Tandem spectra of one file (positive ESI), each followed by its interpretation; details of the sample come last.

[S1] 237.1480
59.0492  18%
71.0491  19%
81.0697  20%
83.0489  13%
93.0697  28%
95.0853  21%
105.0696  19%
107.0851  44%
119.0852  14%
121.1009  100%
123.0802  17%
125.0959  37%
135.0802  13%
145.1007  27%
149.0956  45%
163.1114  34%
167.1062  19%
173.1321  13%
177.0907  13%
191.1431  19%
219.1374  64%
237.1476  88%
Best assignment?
The ion is C14H21O3+. (p = 1.00). Eluted at 4.5 min.
Peaks:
59.0492 C3H7O+
71.0491 C4H7O+
81.0697 C6H9+
83.0489 C5H7O+
93.0697 C7H9+
95.0853 C7H11+
105.0696 C8H9+
107.0851 C8H11+
119.0852 C9H11+
121.1009 C9H13+
123.0802 C8H11O+
125.0959 C8H13O+
135.0802 C9H11O+
145.1007 C11H13+ (loss of C3H8O3)
149.0956 C10H13O+ (loss of C4H8O2)
163.1114 C11H15O+ (loss of C3H6O2)
167.1062 C10H15O2+ (loss of C4H6O)
173.1321 C13H17+ (loss of CH2O2 + H2O)
177.0907 C11H13O2+ (loss of C3H8O)
191.1431 C13H19O+ (loss of CH2O2)
219.1374 C14H19O2+ (loss of H2O)
237.1476 C14H21O3+ (precursor)

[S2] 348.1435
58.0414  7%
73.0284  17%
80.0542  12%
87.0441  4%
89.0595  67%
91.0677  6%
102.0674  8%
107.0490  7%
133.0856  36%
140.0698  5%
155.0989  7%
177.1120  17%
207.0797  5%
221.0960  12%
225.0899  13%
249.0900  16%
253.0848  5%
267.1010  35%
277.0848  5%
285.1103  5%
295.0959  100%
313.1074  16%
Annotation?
Ion formula probably C18H22NO6+. (p = 0.89). Eluted at 4.5 min.
Peaks:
73.0284 C3H5O2+
87.0441 C4H7O2+
89.0595 C4H9O2+
107.0490 C7H7O+
133.0856 C6H13O3+
177.1120 C8H17O4+
207.0797 C15H11O+
221.0960 C16H13O+
225.0899 C15H13O2+
249.0900 C17H13O2+ (loss of CH9NO4)
253.0848 C16H13O3+ (loss of C2H9NO3)
267.1010 C17H15O3+ (loss of CH7NO3)
277.0848 C18H13O3+ (loss of H9NO3)
295.0959 C18H15O4+ (loss of 2 H2O + NH3)
313.1074 C18H17O5+ (loss of H2O + NH3)

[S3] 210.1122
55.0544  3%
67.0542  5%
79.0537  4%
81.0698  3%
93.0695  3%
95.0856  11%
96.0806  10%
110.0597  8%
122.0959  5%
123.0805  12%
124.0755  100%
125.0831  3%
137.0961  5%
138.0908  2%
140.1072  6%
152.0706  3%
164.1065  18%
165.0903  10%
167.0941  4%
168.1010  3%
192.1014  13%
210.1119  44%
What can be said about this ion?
C11H16NO3+; most likely C11H15NO3 as [M+H]+. No structure assigned. (p = 0.78). Eluted at 4.5 min.
Peaks:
67.0542 C5H7+
95.0856 C7H11+
96.0806 C6H10N+
110.0597 C6H8NO+
122.0959 C8H12N+ (loss of C3H4O3)
123.0805 C8H11O+ (loss of C3H5NO2)
124.0755 C7H10NO+ (loss of C4H6O2)
137.0961 C9H13O+ (loss of C2H3NO2)
140.1072 C8H14NO+ (loss of C3H2O2)
164.1065 C10H14NO+ (loss of CH2O2)
165.0903 C10H13O2+ (loss of CH3NO)
192.1014 C11H14NO2+ (loss of H2O)
210.1119 C11H16NO3+ (precursor)

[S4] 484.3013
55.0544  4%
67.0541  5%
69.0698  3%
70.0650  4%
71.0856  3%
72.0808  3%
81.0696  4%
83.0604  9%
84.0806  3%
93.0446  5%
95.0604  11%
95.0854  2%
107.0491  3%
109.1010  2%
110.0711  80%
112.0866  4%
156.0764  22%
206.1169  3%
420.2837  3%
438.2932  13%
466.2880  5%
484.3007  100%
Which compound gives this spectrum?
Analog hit: a known compound | CCCCCCCCCCCC(=O)NC(Cc1c[nH]cn1)C(=O)O | [M+H]+ | delta +146.0579 | +C6H10O4. So [M+H]+ of C24H41N3O7. Treat the relationship as a lead only. Eluted at 4.6 min.
Peaks:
67.0541 C5H7+
71.0856 C5H11+
81.0696 C6H9+
83.0604 C4H7N2+
93.0446 C5H5N2+
95.0604 C5H7N2+
95.0854 C7H11+
109.1010 C8H13+
110.0711 C5H8N3+
112.0866 C5H10N3+
156.0764 C6H10N3O2+
484.3007 C24H42N3O7+ (precursor)

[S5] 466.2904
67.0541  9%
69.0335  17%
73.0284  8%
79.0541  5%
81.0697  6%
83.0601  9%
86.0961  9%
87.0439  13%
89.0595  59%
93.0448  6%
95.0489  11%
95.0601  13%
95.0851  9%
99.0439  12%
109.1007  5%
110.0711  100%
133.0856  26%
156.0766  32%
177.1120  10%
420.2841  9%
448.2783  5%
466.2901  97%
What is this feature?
Ion formula probably C24H40N3O6+. (p = 0.79). Eluted at 4.6 min.
Peaks:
67.0541 C5H7+
69.0335 C4H5O+
73.0284 C3H5O2+
79.0541 C6H7+
81.0697 C6H9+
83.0601 C4H7N2+
86.0961 C5H12N+
87.0439 C4H7O2+
93.0448 C5H5N2+
95.0489 C6H7O+
95.0601 C5H7N2+
95.0851 C7H11+
99.0439 C5H7O2+
109.1007 C8H13+
110.0711 C5H8N3+
156.0766 C6H10N3O2+
420.2841 C23H38N3O4+ (loss of CH2O2)
448.2783 C24H38N3O5+ (loss of H2O)
466.2901 C24H40N3O6+ (precursor)

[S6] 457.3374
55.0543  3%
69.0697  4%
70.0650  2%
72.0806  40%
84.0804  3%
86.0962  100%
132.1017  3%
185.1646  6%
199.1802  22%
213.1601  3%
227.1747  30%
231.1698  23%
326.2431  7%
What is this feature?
C23H45N4O5+; most likely C23H44N4O5 as [M+H]+. No structure assigned. (p = 0.99). Eluted at 4.6 min.
Peaks:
69.0697 C5H9+
72.0806 C4H10N+
86.0962 C5H12N+
185.1646 C10H21N2O+
199.1802 C11H23N2O+
227.1747 C12H23N2O2+
231.1698 C11H23N2O3+
326.2431 C17H32N3O3+

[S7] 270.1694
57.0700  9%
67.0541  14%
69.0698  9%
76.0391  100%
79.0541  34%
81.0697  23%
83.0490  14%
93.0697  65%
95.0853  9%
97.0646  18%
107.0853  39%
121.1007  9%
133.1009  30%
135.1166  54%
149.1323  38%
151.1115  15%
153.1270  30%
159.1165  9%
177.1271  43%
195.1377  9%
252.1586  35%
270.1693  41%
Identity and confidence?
C14H24NO4+; most likely C14H23NO4 as [M+H]+. No structure assigned. (p = 0.71). Eluted at 4.6 min.
Peaks:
57.0700 C4H9+
67.0541 C5H7+
69.0698 C5H9+
76.0391 C2H6NO2+
79.0541 C6H7+
81.0697 C6H9+
83.0490 C5H7O+
93.0697 C7H9+
95.0853 C7H11+
97.0646 C6H9O+
107.0853 C8H11+
121.1007 C9H13+
133.1009 C10H13+
135.1166 C10H15+
149.1323 C11H17+
151.1115 C10H15O+
153.1270 C10H17O+
159.1165 C12H15+
177.1271 C12H17O+ (loss of C2H7NO3)
195.1377 C12H19O2+ (loss of C2H5NO2)
252.1586 C14H22NO3+ (loss of H2O)
270.1693 C14H24NO4+ (precursor)
Chance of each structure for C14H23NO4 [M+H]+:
CCCCCC1C(=O)CCC1CC(=O)NCC(=O)O (in silico) (12%)
none of these (88%)

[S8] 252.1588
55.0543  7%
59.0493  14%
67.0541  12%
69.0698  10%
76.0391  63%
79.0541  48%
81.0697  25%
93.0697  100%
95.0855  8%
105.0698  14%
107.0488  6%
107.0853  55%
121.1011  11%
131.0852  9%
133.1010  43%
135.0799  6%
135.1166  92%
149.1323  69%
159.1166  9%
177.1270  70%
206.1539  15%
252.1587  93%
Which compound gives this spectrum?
The ion is C14H22NO3+. (p = 0.99). Eluted at 4.6 min.
Peaks:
55.0543 C4H7+
59.0493 C3H7O+
67.0541 C5H7+
69.0698 C5H9+
76.0391 C2H6NO2+
79.0541 C6H7+
81.0697 C6H9+
93.0697 C7H9+
95.0855 C7H11+
105.0698 C8H9+
107.0488 C7H7O+
107.0853 C8H11+
121.1011 C9H13+
131.0852 C10H11+
133.1010 C10H13+
135.0799 C9H11O+
135.1166 C10H15+
149.1323 C11H17+
159.1166 C12H15+ (loss of C2H7NO3)
177.1270 C12H17O+ (loss of C2H5NO2)
206.1539 C13H20NO+ (loss of CH2O2)
252.1587 C14H22NO3+ (precursor)

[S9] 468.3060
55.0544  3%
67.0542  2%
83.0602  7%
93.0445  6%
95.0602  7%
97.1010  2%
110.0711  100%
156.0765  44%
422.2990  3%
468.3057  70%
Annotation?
The ion is C24H42N3O6+. (p = 1.00). Eluted at 4.7 min.
Peaks:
83.0602 C4H7N2+
93.0445 C5H5N2+
95.0602 C5H7N2+
110.0711 C5H8N3+
156.0765 C6H10N3O2+
468.3057 C24H42N3O6+ (precursor)

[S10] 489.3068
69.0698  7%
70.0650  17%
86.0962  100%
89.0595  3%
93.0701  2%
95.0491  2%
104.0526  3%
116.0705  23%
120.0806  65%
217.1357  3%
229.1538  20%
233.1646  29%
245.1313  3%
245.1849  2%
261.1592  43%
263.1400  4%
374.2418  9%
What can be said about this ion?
C26H41N4O5+; most likely C26H40N4O5 as [M+H]+. No structure assigned. Likely class: Polypeptides. (p = 0.99). Eluted at 4.7 min.
Peaks:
69.0698 C5H9+
70.0650 C4H8N+
86.0962 C5H12N+
116.0705 C5H10NO2+
120.0806 C8H10N+
229.1538 C11H21N2O3+
233.1646 C14H21N2O+
261.1592 C15H21N2O2+
374.2418 C21H32N3O3+
Chance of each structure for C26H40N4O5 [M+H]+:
CCC(C)C(N)C(=O)NC(Cc1ccccc1)C(=O)NC(C(=O)N1CCCC1C(=O)O)C(C)CC (in silico) (9%)
CCC(C)C(N)C(=O)NC(Cc1ccccc1)C(=O)NC(CC(C)C)C(=O)N1CCCC1C(=O)O (in silico) (3%)
CCC(C)C(NC(=O)C(Cc1ccccc1)NC(=O)C(N)CC(C)C)C(=O)N1CCCC1C(=O)O (in silico) (3%)
none of these (85%)

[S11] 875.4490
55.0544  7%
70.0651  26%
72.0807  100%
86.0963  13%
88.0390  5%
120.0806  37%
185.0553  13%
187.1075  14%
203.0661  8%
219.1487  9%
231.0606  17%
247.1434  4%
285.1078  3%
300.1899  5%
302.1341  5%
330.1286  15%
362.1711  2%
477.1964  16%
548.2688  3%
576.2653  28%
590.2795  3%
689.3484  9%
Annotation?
C41H63N8O13+; most likely C41H62N8O13 as [M+H]+. No structure assigned. Likely class: Polypeptides. (p = 0.96). Eluted at 4.7 min.
Peaks:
55.0544 C4H7+
70.0651 C4H8N+
72.0807 C4H10N+
86.0963 C5H12N+
88.0390 C3H6NO2+
120.0806 C8H10N+
185.0553 C7H9N2O4+
187.1075 C8H15N2O3+
203.0661 C7H11N2O5+
219.1487 C13H19N2O+
231.0606 C8H11N2O6+
247.1434 C14H19N2O2+
302.1341 C12H20N3O6+
330.1286 C13H20N3O7+
689.3484 C33H49N6O10+

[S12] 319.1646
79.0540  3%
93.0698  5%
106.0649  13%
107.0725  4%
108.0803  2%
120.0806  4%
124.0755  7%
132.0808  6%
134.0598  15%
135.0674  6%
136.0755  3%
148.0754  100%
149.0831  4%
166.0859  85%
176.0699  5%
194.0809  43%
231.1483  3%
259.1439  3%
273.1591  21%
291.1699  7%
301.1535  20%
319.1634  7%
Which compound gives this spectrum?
C17H23N2O4+; most likely C17H22N2O4 as [M+H]+. No structure assigned. (p = 0.85). Eluted at 4.7 min.
Peaks:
93.0698 C7H9+
106.0649 C7H8N+
124.0755 C7H10NO+
132.0808 C9H10N+
134.0598 C8H8NO+
148.0754 C9H10NO+
166.0859 C9H12NO2+
176.0699 C10H10NO2+
194.0809 C10H12NO3+
273.1591 C16H21N2O2+ (loss of CH2O2)
291.1699 C16H23N2O3+ (loss of CO)
301.1535 C17H21N2O3+ (loss of H2O)
319.1634 C17H23N2O4+ (precursor)

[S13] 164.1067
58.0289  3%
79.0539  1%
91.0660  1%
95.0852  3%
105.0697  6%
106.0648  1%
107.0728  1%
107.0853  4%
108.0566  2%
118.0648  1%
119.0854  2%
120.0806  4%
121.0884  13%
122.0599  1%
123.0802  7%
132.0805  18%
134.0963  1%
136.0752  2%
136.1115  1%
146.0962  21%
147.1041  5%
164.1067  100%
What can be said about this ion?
The ion is C10H14NO+. (p = 1.00). Eluted at 4.7 min.
Peaks:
58.0289 C2H4NO+
79.0539 C6H7+ (loss of C4H7NO)
95.0852 C7H11+ (loss of C3H3NO)
105.0697 C8H9+ (loss of C2H5NO)
106.0648 C7H8N+ (loss of C3H6O)
107.0853 C8H11+ (loss of C2H3NO)
118.0648 C8H8N+ (loss of C2H6O)
119.0854 C9H11+ (loss of CH3NO)
120.0806 C8H10N+ (loss of C2H4O)
121.0884 C8H11N+•
122.0599 C7H8NO+ (loss of C3H6)
123.0802 C8H11O+ (loss of C2H3N)
132.0805 C9H10N+ (loss of CH4O)
134.0963 C9H12N+ (loss of CH2O)
136.0752 C8H10NO+ (loss of C2H4)
136.1115 C9H14N+ (loss of CO)
146.0962 C10H12N+ (loss of H2O)
147.1041 C10H13N+•
164.1067 C10H14NO+ (precursor)

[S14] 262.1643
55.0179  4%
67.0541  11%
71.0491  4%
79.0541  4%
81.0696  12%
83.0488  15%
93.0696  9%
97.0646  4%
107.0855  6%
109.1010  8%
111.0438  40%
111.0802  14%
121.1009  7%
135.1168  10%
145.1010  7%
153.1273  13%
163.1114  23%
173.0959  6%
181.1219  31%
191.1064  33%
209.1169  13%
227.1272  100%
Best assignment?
C12H24NO5+; most likely C12H20O5 as [M+NH4]+. No structure assigned. (p = 0.97). Eluted at 4.7 min.
Peaks:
55.0179 C3H3O+
67.0541 C5H7+
81.0696 C6H9+
83.0488 C5H7O+
93.0696 C7H9+
97.0646 C6H9O+
107.0855 C8H11+
109.1010 C8H13+
111.0438 C6H7O2+
111.0802 C7H11O+
121.1009 C9H13+
135.1168 C10H15+
145.1010 C11H13+
153.1273 C10H17O+
163.1114 C11H15O+ (loss of CH9NO4)
173.0959 C12H13O+ (loss of H11NO4)
181.1219 C11H17O2+ (loss of CH7NO3)
191.1064 C12H15O2+ (loss of H9NO3)
209.1169 C12H17O3+ (loss of 2 H2O + NH3)
227.1272 C12H19O4+ (loss of H2O + NH3)
Chance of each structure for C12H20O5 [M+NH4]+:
4-Oxododecanedioic acid, O=C(O)CCCCCCCC(=O)CCC(=O)O (30%)
6-Oxododecanedioic acid, O=C(O)CCCCCC(=O)CCCCC(=O)O (4%)
none of these (66%)

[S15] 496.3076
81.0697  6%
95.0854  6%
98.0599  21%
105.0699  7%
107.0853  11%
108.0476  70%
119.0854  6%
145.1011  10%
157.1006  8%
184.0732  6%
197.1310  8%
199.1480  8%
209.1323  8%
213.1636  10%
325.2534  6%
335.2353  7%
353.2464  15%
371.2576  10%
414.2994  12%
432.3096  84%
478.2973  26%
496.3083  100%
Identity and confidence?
The ion is C27H46NO5S+. (p = 0.99). Eluted at 4.7 min.
Peaks:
81.0697 C6H9+
95.0854 C7H11+
98.0599 C5H8NO+
105.0699 C8H9+
107.0853 C8H11+
108.0476 C3H10NOS+
119.0854 C9H11+
145.1011 C11H13+
157.1006 C12H13+
199.1480 C15H19+
209.1323 C16H17+
213.1636 C16H21+
335.2353 C24H31O+
353.2464 C24H33O2+
371.2576 C24H35O3+
414.2994 C26H40NO3+ (loss of CH6O2S)
432.3096 C26H42NO4+ (loss of CH4OS)
478.2973 C27H44NO4S+ (loss of H2O)
496.3083 C27H46NO5S+ (precursor)

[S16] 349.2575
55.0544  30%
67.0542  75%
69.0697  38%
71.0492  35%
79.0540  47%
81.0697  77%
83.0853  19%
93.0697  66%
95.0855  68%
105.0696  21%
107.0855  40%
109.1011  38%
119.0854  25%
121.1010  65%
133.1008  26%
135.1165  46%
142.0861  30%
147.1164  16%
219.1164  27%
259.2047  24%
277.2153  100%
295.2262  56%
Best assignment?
C18H37O6+; most likely C18H36O6 as [M+H]+. No structure assigned. Likely class: Fatty Acyls. (p = 0.99). Eluted at 4.7 min.
Peaks:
55.0544 C4H7+
67.0542 C5H7+
69.0697 C5H9+
71.0492 C4H7O+
79.0540 C6H7+
81.0697 C6H9+
83.0853 C6H11+
93.0697 C7H9+
95.0855 C7H11+
105.0696 C8H9+
107.0855 C8H11+
109.1011 C8H13+
119.0854 C9H11+
121.1010 C9H13+
133.1008 C10H13+
135.1165 C10H15+
147.1164 C11H15+
259.2047 C18H27O+ (loss of H10O5)
277.2153 C18H29O2+ (loss of H8O4)
295.2262 C18H31O3+ (loss of 3 H2O)
Chance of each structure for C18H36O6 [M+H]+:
9,10,12,13-Tetrahydroxyoctadecanoic acid, CCCCCC(O)C(O)CC(O)C(O)CCCCCCCC(=O)O (19%)
O=C(O)CCCCCCCC(O)CCC(O)C(O)CCCCCO (in silico) (5%)
none of these (76%)

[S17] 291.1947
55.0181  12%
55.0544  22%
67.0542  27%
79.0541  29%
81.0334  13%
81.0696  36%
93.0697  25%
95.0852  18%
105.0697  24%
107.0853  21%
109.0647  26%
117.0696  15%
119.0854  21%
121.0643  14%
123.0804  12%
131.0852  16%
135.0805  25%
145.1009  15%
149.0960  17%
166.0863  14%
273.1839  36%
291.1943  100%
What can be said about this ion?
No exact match. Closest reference: FA 18:3;O2 ([M+H-H2O]+ 293.2111), shifted by -2.0157 (-H2). Ion formula C18H27O3+. The link is tentative. Eluted at 4.7 min.
Peaks:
55.0181 C3H3O+
55.0544 C4H7+
67.0542 C5H7+
79.0541 C6H7+
81.0334 C5H5O+
81.0696 C6H9+
93.0697 C7H9+
95.0852 C7H11+
105.0697 C8H9+
107.0853 C8H11+
109.0647 C7H9O+
117.0696 C9H9+
119.0854 C9H11+
121.0643 C8H9O+
123.0804 C8H11O+
131.0852 C10H11+
135.0805 C9H11O+
145.1009 C11H13+
149.0960 C10H13O+
273.1839 C18H25O2+ (loss of H2O)
291.1943 C18H27O3+ (precursor)

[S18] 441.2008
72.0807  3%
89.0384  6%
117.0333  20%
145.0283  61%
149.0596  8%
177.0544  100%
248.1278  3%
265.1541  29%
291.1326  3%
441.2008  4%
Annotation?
[M+H]+ of C24H28N2O6. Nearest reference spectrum Diferuloyl putrescine, C(=O)(C=Cc1ccc(O)c(OC)c1)NCCCCNC(=O)C=Cc1ccc(O)c(OC)c1; the fit is partial, so an isomer is as likely. Eluted at 4.8 min.
Peaks:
117.0333 C8H5O+
145.0283 C9H5O2+
149.0596 C9H9O2+
177.0544 C10H9O3+
248.1278 C14H18NO3+
265.1541 C14H21N2O3+
441.2008 C24H29N2O6+ (precursor)

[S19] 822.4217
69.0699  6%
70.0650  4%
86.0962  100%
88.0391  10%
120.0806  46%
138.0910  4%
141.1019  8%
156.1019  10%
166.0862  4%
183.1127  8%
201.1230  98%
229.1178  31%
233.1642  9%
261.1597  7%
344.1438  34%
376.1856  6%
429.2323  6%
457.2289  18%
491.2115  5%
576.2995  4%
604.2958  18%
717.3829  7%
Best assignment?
C38H60N7O13+; most likely C38H59N7O13 as [M+H]+. No structure assigned. Likely class: Polypeptides. (p = 0.96). Eluted at 4.8 min.
Peaks:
69.0699 C5H9+
70.0650 C4H8N+
86.0962 C5H12N+
88.0391 C3H6NO2+
120.0806 C8H10N+
141.1019 C7H13N2O+
156.1019 C8H14NO2+
183.1127 C9H15N2O2+
201.1230 C9H17N2O3+
229.1178 C10H17N2O4+
233.1642 C14H21N2O+
261.1597 C15H21N2O2+
376.1856 C19H26N3O5+
717.3829 C35H53N6O10+

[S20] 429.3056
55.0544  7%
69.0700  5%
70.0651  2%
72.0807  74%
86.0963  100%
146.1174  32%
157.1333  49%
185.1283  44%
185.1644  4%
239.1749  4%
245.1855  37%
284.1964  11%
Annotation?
C21H41N4O5+; most likely C21H40N4O5 as [M+H]+. No structure assigned. (p = 0.99). Eluted at 4.8 min.
Peaks:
55.0544 C4H7+
69.0700 C5H9+
72.0807 C4H10N+
86.0963 C5H12N+
146.1174 C7H16NO2+
157.1333 C8H17N2O+
185.1283 C9H17N2O2+
185.1644 C10H21N2O+
239.1749 C13H23N2O2+
245.1855 C12H25N2O3+
284.1964 C14H26N3O3+

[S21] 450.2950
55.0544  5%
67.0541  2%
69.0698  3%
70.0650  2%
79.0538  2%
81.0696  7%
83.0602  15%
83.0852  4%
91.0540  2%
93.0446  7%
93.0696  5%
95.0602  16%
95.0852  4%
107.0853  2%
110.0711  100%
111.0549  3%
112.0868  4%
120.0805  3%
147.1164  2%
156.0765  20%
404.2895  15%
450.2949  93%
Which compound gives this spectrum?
C24H40N3O5+; most likely C24H39N3O5 as [M+H]+. No structure assigned. (p = 0.78). Eluted at 4.9 min.
Peaks:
55.0544 C4H7+
81.0696 C6H9+
83.0602 C4H7N2+
93.0446 C5H5N2+
93.0696 C7H9+
95.0602 C5H7N2+
110.0711 C5H8N3+
112.0868 C5H10N3+
156.0765 C6H10N3O2+
404.2895 C23H38N3O3+ (loss of CH2O2)
450.2949 C24H40N3O5+ (precursor)

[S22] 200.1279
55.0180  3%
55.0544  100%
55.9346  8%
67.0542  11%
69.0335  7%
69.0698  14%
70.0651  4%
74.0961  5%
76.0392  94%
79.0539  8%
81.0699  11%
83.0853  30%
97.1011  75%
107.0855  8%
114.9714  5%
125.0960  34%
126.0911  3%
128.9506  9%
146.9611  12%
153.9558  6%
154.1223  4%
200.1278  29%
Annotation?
Level 3: related to the [M+H-H2O]+ ion of 3-hydroxynonanoyl glycine, CCCCCCC(O)CC(=O)NCC(=O)O, with -CH2 (-14.0157 Da). That gives C10H18NO3+. The formula is firmer than the structure. Eluted at 4.9 min.
Peaks:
55.0180 C3H3O+
55.0544 C4H7+
67.0542 C5H7+
69.0335 C4H5O+
69.0698 C5H9+
76.0392 C2H6NO2+
79.0539 C6H7+
81.0699 C6H9+
83.0853 C6H11+
97.1011 C7H13+
107.0855 C8H11+ (loss of C2H7NO3)
125.0960 C8H13O+ (loss of C2H5NO2)
154.1223 C9H16NO+ (loss of CH2O2)
200.1278 C10H18NO3+ (precursor)

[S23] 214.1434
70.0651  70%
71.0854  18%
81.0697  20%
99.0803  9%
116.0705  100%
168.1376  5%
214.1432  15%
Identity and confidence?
C11H20NO3+; most likely C11H19NO3 as [M+H]+. No structure assigned. (p = 0.98). Eluted at 5.0 min.
Peaks:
70.0651 C4H8N+
71.0854 C5H11+
81.0697 C6H9+
99.0803 C6H11O+
116.0705 C5H10NO2+ (loss of C6H10O)
168.1376 C10H18NO+ (loss of CH2O2)
214.1432 C11H20NO3+ (precursor)
Chance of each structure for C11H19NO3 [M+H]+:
1-(4-methylpentanoyl)pyrrolidine-2-carboxylic acid, CC(C)CCC(=O)N1CCCC1C(=O)O (in silico) (11%)
1-hexanoylpyrrolidine-2-carboxylic acid, CCCCCC(=O)N1CCCC1C(=O)O (8%)
none of these (81%)

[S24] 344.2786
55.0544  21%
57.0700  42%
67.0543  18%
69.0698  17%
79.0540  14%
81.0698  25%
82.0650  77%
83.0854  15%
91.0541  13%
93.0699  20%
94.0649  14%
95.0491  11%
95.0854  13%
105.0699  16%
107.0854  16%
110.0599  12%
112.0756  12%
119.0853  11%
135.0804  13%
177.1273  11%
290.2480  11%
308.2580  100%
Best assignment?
The ion is C19H38NO4+. (p = 0.99). Eluted at 5.0 min.
Peaks:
55.0544 C4H7+
57.0700 C4H9+
67.0543 C5H7+
69.0698 C5H9+
79.0540 C6H7+
81.0698 C6H9+
82.0650 C5H8N+
83.0854 C6H11+
91.0541 C7H7+
93.0699 C7H9+
94.0649 C6H8N+
95.0491 C6H7O+
95.0854 C7H11+
105.0699 C8H9+
107.0854 C8H11+
110.0599 C6H8NO+
112.0756 C6H10NO+
119.0853 C9H11+
135.0804 C9H11O+
177.1273 C12H17O+
290.2480 C19H32NO+ (loss of 3 H2O)
308.2580 C19H34NO2+ (loss of 2 H2O)

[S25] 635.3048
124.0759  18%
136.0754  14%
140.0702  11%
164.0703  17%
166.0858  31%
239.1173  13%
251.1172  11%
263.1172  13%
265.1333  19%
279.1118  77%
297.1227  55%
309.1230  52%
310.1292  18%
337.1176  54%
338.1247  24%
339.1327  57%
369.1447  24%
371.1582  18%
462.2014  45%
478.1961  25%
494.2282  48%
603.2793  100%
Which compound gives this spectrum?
C34H43N4O8+; most likely C34H42N4O8 as [M+H]+. No structure assigned. (p = 0.95). Eluted at 5.0 min.
Peaks:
124.0759 C7H10NO+
136.0754 C8H10NO+
140.0702 C7H10NO2+
164.0703 C9H10NO2+
166.0858 C9H12NO2+
239.1173 C15H15N2O+
251.1172 C16H15N2O+
263.1172 C17H15N2O+
265.1333 C17H17N2O+
279.1118 C17H15N2O2+
297.1227 C17H17N2O3+
309.1230 C18H17N2O3+
337.1176 C19H17N2O4+
338.1247 C19H18N2O4+•
339.1327 C19H19N2O4+
369.1447 C20H21N2O5+
371.1582 C20H23N2O5+
462.2014 C26H28N3O5+
478.1961 C26H28N3O6+
494.2282 C27H32N3O6+
603.2793 C33H39N4O7+ (loss of CH4O)
Chance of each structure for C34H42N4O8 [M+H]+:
CCC1=C(C)C(=O)NC1Cc1[nH]c2c(c1C)C(=O)C(C(=O)OC)C2c1[nH]c(CC2NC(=O)C(CCO)=C2C)c(C)c1CCC(=O)O (in silico) (7%)
C=CC1=C(C)C(Cc2[nH]c(C3c4[nH]c(CC5NC(=O)C(C)C5CCO)c(C)c4C(=O)C3C(=O)OC)c(CCC(=O)O)c2C)NC1=O (in silico) (3%)
none of these (90%)

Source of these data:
Sample origin: Mus musculus
Acquired on: Q Exactive
Preparation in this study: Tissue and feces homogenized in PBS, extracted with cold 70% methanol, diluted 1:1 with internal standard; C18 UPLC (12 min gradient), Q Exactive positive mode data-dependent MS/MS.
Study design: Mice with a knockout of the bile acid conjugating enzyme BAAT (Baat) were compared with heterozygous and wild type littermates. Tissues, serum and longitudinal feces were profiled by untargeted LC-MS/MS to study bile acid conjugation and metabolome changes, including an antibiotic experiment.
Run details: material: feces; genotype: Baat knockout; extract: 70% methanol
Dataset: BAAT knockout mouse metabolome
Keywords: Mouse, bile acid, BAAT
MassIVE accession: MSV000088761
